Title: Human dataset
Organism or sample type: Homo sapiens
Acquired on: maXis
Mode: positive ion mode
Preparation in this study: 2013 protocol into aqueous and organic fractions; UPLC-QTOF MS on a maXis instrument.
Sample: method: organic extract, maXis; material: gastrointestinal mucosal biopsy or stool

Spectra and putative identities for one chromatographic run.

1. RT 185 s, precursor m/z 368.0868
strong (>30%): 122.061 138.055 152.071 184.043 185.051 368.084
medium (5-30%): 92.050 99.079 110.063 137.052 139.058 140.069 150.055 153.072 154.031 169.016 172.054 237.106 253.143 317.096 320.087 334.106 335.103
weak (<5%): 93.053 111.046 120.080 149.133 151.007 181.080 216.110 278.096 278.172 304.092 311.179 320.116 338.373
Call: Tentative: Pantoprazole sulfide (C16H15F2N3O3S, [M+H]+), COc1c(OC)ccnc1CSc1nc2cc(OC(F)F)ccc2[nH]1, or a close isomer.

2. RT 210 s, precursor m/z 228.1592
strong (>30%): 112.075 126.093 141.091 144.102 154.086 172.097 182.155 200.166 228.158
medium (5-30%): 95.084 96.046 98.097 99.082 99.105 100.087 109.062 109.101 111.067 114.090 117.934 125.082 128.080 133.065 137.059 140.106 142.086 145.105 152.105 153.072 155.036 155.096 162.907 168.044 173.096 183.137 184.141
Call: Fragments: 182.155 C11H20NO+, 172.097 C8H14NO3+, 154.086 C8H12NO2+, 144.102 C7H14NO2+, 141.091 C8H13O2+, 126.093 C7H12NO+. Likely formula C12H21NO3 ([M+H]+, ion C12H22NO3+).

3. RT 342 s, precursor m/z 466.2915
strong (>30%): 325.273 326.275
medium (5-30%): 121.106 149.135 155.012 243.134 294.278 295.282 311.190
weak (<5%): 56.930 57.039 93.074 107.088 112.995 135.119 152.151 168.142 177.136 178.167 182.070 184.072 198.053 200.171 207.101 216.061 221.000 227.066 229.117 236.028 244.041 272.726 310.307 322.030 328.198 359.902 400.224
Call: Fragments: 325.273 C20H37O3+, 294.278 C19H36NO+. [M+H]+ of LPE 17:1, C22H44NO7P (rule-based lipid annotation).

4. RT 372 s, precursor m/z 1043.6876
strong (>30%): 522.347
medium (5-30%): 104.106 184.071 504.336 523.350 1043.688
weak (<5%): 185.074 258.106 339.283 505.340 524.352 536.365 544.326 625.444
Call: Unknown.

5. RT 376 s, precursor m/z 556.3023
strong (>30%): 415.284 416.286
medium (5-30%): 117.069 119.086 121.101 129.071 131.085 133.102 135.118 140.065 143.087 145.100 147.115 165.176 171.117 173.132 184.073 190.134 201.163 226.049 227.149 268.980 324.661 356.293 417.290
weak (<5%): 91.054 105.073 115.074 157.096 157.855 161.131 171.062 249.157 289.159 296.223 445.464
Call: Composition C28H47NO8P+; not identified further.

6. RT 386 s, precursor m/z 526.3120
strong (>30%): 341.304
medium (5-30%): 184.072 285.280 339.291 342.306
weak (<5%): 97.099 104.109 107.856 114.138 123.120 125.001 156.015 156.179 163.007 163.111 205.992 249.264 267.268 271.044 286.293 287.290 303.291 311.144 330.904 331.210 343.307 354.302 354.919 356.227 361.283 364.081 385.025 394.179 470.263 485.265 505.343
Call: Composition C24H49NO9P+; not identified further.

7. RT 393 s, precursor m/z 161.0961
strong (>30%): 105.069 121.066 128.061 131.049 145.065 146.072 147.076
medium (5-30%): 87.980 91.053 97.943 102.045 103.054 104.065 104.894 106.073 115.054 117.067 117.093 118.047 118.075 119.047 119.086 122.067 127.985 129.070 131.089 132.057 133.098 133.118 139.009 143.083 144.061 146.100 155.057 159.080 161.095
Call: Fragment formulas: 145.065 C10H9O+, 131.049 C9H7O+, 121.066 C8H9O+. Composition C11H13O+; not identified further.

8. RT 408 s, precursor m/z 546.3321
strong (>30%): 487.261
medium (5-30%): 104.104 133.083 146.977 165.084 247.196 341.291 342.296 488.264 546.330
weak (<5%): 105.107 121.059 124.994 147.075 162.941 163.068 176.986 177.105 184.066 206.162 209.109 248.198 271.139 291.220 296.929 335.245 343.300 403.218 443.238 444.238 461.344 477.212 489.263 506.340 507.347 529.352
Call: No confident match or formula.

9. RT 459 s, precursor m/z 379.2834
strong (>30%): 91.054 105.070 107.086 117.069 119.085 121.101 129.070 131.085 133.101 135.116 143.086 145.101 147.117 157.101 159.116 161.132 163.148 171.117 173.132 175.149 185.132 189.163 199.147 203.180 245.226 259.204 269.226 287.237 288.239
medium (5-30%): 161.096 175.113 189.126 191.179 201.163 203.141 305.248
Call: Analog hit: MG 18:3 | [M+H]+ | delta +26.0157 | +C2H2. Ion C23H39O4+, neutral C23H38O4. The formula is firmer than the structure.

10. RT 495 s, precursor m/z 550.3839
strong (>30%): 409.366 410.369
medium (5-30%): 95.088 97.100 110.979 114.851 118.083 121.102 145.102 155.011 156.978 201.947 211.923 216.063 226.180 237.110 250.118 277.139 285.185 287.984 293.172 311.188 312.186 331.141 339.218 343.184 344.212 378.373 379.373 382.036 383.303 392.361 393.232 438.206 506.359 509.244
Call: Fragment formulas: 409.366 C26H49O3+, 378.373 C25H48NO+, 155.011 C3H8O5P+, 97.100 C7H13+. LPE 23:1, C28H56NO7P, [M+H]+; lysophosphatidylethanolamine by its class-specific fragments.

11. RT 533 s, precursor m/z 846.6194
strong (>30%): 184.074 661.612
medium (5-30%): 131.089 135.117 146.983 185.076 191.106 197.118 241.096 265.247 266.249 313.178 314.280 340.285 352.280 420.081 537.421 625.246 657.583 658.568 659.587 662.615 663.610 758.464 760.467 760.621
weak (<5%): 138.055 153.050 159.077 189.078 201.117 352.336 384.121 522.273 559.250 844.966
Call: [M+H]+ of PS 40:1, C46H88NO10P.

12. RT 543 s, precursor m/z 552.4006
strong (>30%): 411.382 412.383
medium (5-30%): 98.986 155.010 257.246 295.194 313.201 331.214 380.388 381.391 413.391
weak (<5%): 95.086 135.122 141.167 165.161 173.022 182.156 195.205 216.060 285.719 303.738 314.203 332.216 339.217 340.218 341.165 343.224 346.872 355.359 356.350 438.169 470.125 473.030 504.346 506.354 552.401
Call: Main product ions: 411.382 C26H51O3+, 380.388 C25H50NO+, 257.246 C16H33O2+, 155.010 C3H8O5P+. LPE 23:0, C28H58NO7P, [M+H]+; lysophosphatidylethanolamine by its class-specific fragments.

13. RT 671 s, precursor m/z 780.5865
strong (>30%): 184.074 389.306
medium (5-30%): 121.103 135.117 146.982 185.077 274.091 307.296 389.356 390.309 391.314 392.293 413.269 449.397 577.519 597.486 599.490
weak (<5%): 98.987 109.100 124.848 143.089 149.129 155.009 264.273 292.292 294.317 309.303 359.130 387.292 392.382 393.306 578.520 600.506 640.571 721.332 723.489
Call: Composition C45H83NO7P+; not identified further. Class: Glycerophospholipids.

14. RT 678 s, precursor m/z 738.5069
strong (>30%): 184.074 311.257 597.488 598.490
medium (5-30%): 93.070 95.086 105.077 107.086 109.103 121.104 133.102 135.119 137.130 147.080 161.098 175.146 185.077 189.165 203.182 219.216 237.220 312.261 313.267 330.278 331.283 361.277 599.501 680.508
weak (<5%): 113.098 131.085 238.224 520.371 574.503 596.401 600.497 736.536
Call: Composition C41H73NO8P+; not identified further.

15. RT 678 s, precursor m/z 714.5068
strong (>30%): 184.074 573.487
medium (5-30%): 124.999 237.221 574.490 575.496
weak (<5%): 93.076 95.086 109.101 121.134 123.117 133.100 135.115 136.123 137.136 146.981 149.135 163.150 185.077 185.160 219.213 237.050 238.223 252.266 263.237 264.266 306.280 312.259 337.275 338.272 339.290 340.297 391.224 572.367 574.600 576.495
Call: Composition C39H73NO8P+; not identified further.

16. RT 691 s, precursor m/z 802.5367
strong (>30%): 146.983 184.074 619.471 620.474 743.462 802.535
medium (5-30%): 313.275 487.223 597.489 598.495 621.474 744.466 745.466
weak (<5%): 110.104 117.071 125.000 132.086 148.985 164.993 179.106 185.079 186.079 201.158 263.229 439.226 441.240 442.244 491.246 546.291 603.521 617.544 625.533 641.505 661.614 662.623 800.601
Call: Composition C44H78NNaO8P+; not identified further. Class: Glycerophospholipids.
